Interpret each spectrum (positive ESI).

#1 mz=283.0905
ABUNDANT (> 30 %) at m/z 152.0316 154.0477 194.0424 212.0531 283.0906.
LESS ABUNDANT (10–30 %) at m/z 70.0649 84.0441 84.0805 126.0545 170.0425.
Ion C10H16N2NaO6+, likely [M+Na]+ of C10H16N2O6; structure open. Class: Carboxylic acids and derivatives. Another ion of the same compound would help confirm this. Confidence 0.91. Observed at 79 s.
Peaks:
  70.0649 C4H8N+
  84.0441 C4H6NO+
  84.0805 C5H10N+
  126.0545 C6H8NO2+
  152.0316 C5H7NNaO3+
  154.0477 C5H9NNaO3+
  170.0425 C5H9NNaO4+
  194.0424 C7H9NNaO4+
  212.0531 C7H11NNaO5+
  283.0906 precursor

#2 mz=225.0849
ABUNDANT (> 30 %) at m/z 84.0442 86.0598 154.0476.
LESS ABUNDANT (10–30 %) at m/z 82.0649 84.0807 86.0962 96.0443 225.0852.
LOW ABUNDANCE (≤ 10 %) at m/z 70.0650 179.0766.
Ion C8H14N2NaO4+, likely [M+Na]+ of C8H14N2O4; structure open. Confidence 0.92. Observed at 79 s.
Possible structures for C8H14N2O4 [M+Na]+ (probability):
  Hydroxyprolyl-Alanine, CC(NC(=O)C1CC(O)CN1)C(=O)O, p=41%
  2-[[(2S)-2-acetamidopropanoyl]amino]propanoic acid, CC(=O)NC(C)C(=O)NC(C)C(=O)O, p=4%
  not listed, p=55%
Peaks:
  70.0650 C4H8N+
  82.0649 C5H8N+
  84.0442 C4H6NO+
  84.0807 C5H10N+
  86.0598 C4H8NO+
  86.0962 C5H12N+
  96.0443 C5H6NO+
  154.0476 C5H9NNaO3+
  225.0852 precursor

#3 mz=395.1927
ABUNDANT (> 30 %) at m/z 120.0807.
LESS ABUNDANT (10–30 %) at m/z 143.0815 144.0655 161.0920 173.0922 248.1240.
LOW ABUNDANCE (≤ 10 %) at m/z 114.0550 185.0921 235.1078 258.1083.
Ion C18H27N4O6+, likely [M+H]+ of C18H26N4O6; structure open. Class: Carboxylic acids and derivatives. Confidence 0.98. Observed at 78 s.
Peaks:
  114.0550 C5H8NO2+
  120.0807 C8H10N+
  143.0815 C6H11N2O2+
  144.0655 C6H10NO3+
  161.0920 C6H13N2O3+
  173.0922 C7H13N2O3+
  185.0921 C8H13N2O3+
  235.1078 C12H15N2O3+
  248.1240 C9H18N3O5+
  258.1083 C10H16N3O5+

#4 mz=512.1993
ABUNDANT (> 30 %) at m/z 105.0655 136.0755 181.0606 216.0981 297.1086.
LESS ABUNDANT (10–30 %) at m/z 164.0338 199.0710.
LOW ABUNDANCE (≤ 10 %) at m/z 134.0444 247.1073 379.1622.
Ion C21H30N5O10+, likely [M+H]+ of C21H29N5O10; structure open. Class: Polypeptides. Confidence 0.99. Observed at 81 s.
Possible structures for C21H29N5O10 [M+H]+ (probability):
  NC(=O)CCC(NC(=O)C(N)CO)C(=O)NC(Cc1ccc(O)cc1)C(=O)NC(CC(=O)O)C(=O)O (in silico), p=19%
  not listed, p=81%
Peaks:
  105.0655 C3H9N2O2+
  134.0444 C4H8NO4+
  136.0755 C8H10NO+
  164.0338 C8H6NO3+
  181.0606 C8H9N2O3+
  199.0710 C8H11N2O4+
  216.0981 C8H14N3O4+
  247.1073 C13H15N2O3+
  297.1086 C13H17N2O6+

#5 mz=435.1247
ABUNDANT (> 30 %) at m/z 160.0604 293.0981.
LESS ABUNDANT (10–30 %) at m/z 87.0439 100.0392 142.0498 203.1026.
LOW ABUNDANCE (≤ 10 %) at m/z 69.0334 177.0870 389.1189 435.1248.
Best ion formula, uncertain: C16H23N2O12+. Class: Carboxylic acids and derivatives. Confidence 0.51. Observed at 79 s.
Peaks:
  69.0334 C4H5O+
  87.0439 C4H7O2+
  100.0392 C4H6NO2+
  142.0498 C6H8NO3+
  160.0604 C6H10NO4+
  177.0870 C6H13N2O4+
  203.1026 C8H15N2O4+
  293.0981 C10H17N2O8+
  389.1189 C15H21N2O10+
  435.1248 precursor

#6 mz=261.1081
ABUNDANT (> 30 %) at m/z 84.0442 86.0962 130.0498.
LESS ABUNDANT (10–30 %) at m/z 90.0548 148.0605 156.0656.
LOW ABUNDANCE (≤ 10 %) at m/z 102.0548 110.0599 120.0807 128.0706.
Ion C10H17N2O6+, likely [M+H]+ of C10H16N2O6; structure open. Class: Carboxylic acids and derivatives. Confidence 0.99. Observed at 79 s.
Possible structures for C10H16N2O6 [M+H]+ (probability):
  CC(=O)NC(CCC(=O)NC(C)C(=O)O)C(=O)O (in silico), p=18%
  not listed, p=82%
Peaks:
  84.0442 C4H6NO+
  86.0962 C5H12N+
  90.0548 C3H8NO2+
  102.0548 C4H8NO2+
  110.0599 C6H8NO+
  120.0807 C8H10N+
  128.0706 C6H10NO2+
  130.0498 C5H8NO3+
  148.0605 C5H10NO4+
  156.0656 C7H10NO3+

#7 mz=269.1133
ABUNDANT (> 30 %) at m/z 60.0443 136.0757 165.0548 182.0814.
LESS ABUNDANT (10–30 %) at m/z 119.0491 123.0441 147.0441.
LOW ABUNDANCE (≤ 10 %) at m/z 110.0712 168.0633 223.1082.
Putatively Ser-Tyr (C12H16N2O5, [M+H]+): NC(CO)C(=O)NC(Cc1ccc(O)cc1)C(=O)O. Class: Organic acids and derivatives / Carboxylic acids and derivatives. Observed at 81 s.
Peaks:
  60.0443 C2H6NO+
  119.0491 C8H7O+
  123.0441 C7H7O2+
  136.0757 C8H10NO+ tyrosine immonium
  147.0441 C9H7O2+
  165.0548 C9H9O3+
  182.0814 C9H12NO3+
  223.1082 C11H15N2O3+

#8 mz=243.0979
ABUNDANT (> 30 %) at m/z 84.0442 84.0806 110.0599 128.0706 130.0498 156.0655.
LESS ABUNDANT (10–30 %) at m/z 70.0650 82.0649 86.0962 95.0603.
Composition C10H15N2O5+; not identified further. Class: Carboxylic acids and derivatives. Confidence 0.98. Observed at 80 s.
Peaks:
  70.0650 C4H8N+
  82.0649 C5H8N+
  84.0442 C4H6NO+
  84.0806 C5H10N+
  86.0962 C5H12N+
  95.0603 C5H7N2+
  110.0599 C6H8NO+
  128.0706 C6H10NO2+
  130.0498 C5H8NO3+
  156.0655 C7H10NO3+

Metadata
Sample origin: Amycolatopsis japonicum
Mass spectrometer: Orbitrap ID-X
Preparation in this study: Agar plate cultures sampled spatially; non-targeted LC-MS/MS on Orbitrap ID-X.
Sample metadata: setting: agar plate
Study: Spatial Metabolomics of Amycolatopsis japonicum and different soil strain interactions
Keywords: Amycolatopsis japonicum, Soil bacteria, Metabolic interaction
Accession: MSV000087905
